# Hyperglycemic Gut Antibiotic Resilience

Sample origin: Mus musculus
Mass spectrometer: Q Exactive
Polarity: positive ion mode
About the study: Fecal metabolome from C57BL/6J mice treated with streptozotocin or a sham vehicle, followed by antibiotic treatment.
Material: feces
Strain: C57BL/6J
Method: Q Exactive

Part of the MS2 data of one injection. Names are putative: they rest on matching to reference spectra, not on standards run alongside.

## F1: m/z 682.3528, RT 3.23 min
- strong (above 15% of base peak): 86.096 [C5H12N+]	110.071 [C5H8N3+]	682.353 [C29H48N9O10+ precursor]
- weak (below 15%): 70.065 [C4H8N+]	83.060 [C4H7N2+]	84.044 [C4H6NO+]	102.055 [C4H8NO2+]	178.134 [C10H16N3+]	221.103	437.213
What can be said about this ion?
C29H48N9O10+; most likely C29H47N9O10 as [M+H]+. No structure assigned. Likely class: Polypeptides.

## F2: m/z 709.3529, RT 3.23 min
- strong (above 15% of base peak): 70.065 [C4H8N+]	86.060 [C4H8NO+]	127.087 [C6H11N2O+]	143.082 [C6H11N2O2+]	171.077 [C7H11N2O3+]	539.281	709.352 [C31H49N8O11+ precursor]
- weak (below 15%): 84.081 [C5H10N+]	155.081 [C7H11N2O2+]	169.134 [C9H17N2O+]
Which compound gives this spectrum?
C31H49N8O11+; most likely C31H48N8O11 as [M+H]+. No structure assigned. Likely class: Polypeptides.

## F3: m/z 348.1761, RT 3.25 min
- strong (above 15% of base peak): 74.060 [C3H8NO+]	84.081 [C5H10N+]	86.096 [C5H12N+]	201.124 [C9H17N2O3+ (C5H9NO4 lost)]	217.082 [C8H13N2O5+ (C6H13NO2 lost)]
- weak (below 15%): 171.076 [C7H11N2O3+ (C7H15NO4 lost)]	189.088 [C7H13N2O4+ (C7H13NO3 lost)]	215.139 [C10H19N2O3+ (C4H7NO4 lost)]	225.123 [C11H17N2O3+ (C3H9NO4 lost)]	303.171
What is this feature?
C14H26N3O7+; most likely C14H25N3O7 as [M+H]+. No structure assigned. Likely class: Polypeptides.

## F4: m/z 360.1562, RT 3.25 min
- strong (above 15% of base peak): 84.081 [C5H10N+]	144.081 [C10H10N+]	145.076 [C9H9N2+]	154.065 [C11H8N+]	169.076 [C11H9N2+ (C7H13NO5 lost)]	171.092 [C11H11N2+ (C7H11NO5 lost)]	215.082 [C12H11N2O2+ (C6H11NO3 lost)]	314.149 [C17H20N3O3+ (CH2O2 lost)]	316.166 [C17H22N3O3+ (CO2 lost)]	360.154 [C18H22N3O5+ precursor]
Annotation?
C18H22N3O5+; most likely C18H21N3O5 as [M+H]+. No structure assigned.
Structure candidates for C18H21N3O5 [M+H]+, most likely first: CC(C)C(NC(=O)C1Cc2c([nH]c3ccccc23)C(C(=O)O)N1)C(=O)O (in silico), p=10% | not listed, p=90%

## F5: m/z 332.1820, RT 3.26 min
- strong (above 15% of base peak): 72.081 [C4H10N+]	84.081 [C5H10N+]	86.096 [C5H12N+]	88.039 [C3H6NO2+]	102.055 [C4H8NO2+]	128.071 [C6H10NO2+]	170.118 [C9H16NO2+ (C5H10N2O4 lost)]	173.092 [C7H13N2O3+ (C7H13NO3 lost)]	187.108 [C8H15N2O3+ (C6H11NO3 lost)]	215.139 [C10H19N2O3+ (C4H7NO3 lost)]
Annotation?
C14H26N3O6+; most likely C14H25N3O6 as [M+H]+. No structure assigned.

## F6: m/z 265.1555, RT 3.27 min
- strong (above 15% of base peak): 117.034 [C8H5O+ (C6H16N2O2 lost)]	120.081	145.029 [C9H5O2+ (C5H16N2O lost)]	177.055 [C10H9O3+ (C4H12N2 lost)]	265.155 [C14H21N2O3+ precursor]
- weak (below 15%): 72.081 [C4H10N+ (C10H11NO3 lost)]	84.081	89.107 [C4H13N2+ (C10H8O3 lost)]	149.060 [C9H9O2+ (C5H12N2O lost)]	248.128 [C14H18NO3+ (NH3 lost)]
Annotation?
Level 3: C14H20N2O3 | [M+H]+ | Feruloylputrescine or isomer | COc1cc(C=CC(=O)NCCCCN)ccc1O

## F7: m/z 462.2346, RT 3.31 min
- strong (above 15% of base peak): 70.065	84.081	86.096	247.132 [C15H19O3+]	265.143 [C15H21O4+ (C6H15NO6 lost)]
- weak (below 15%): 72.081	119.086 [C9H11+]	135.080 [C9H11O+]	175.075 [C11H11O2+]	462.236 [C21H36NO10+ precursor]
Which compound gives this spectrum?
Composition C21H36NO10+; not identified further. Likely class: Prenol lipids.

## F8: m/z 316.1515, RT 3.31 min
- strong (above 15% of base peak): 70.065 [C4H8N+]	85.028 [C4H5O2+]	85.040 [C3H5N2O+]	86.096 [C5H12N+]	115.050 [C4H7N2O2+]	132.102 [C6H14NO2+ (C7H8N2O4 lost)]	143.045 [C5H7N2O3+ (C8H15NO3 lost)]	185.056 [C7H9N2O4+ (C6H13NO2 lost)]
- weak (below 15%): 116.071 [C5H10NO2+]	270.145 [C12H20N3O4+ (CH2O2 lost)]
Best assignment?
Best formula C13H21N3O6 as [M+H]+; not identified further.
